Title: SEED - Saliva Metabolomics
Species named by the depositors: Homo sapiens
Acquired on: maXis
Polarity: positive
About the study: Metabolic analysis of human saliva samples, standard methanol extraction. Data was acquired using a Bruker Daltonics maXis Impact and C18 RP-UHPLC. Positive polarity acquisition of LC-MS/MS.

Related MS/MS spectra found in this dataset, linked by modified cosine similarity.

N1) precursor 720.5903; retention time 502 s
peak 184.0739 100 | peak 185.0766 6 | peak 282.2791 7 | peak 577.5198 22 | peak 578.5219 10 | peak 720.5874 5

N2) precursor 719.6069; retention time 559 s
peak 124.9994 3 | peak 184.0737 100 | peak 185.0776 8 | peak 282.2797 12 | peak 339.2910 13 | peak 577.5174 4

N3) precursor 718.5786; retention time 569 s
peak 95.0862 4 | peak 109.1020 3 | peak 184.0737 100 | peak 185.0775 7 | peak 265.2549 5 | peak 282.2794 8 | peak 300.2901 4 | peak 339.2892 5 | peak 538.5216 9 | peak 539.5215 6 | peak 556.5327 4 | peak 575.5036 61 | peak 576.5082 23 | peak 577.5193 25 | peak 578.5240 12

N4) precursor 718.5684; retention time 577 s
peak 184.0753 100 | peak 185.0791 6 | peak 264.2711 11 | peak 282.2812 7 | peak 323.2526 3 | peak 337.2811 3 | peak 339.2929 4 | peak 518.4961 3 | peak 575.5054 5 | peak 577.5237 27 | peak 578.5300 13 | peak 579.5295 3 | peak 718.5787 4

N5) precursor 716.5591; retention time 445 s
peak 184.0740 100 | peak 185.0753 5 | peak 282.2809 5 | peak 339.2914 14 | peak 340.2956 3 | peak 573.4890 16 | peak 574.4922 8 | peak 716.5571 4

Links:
N5 to N1: +4.0312, +H4
N4 to N1: +2.0219, +H2
N2 to N1: +0.9833, +O -HN
N3 to N1: +2.0117, +H2

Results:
N5: ether phosphatidylcholine; PC O-32:2; C40H78NO7P; [M+H]+.
N1: Lipid: PC O-32:0 (C40H82NO7P, [M+H]+).
N4: Likely formula C40H80NO7P ([M+H]+, ion C40H81NO7P+). Class: Glycerophospholipids.
N2: Lipid: SM 35:0;O2 (C40H83N2O6P, [M+H]+).
N3: Lipid: PC O-32:1 (C40H80NO7P, [M+H]+).
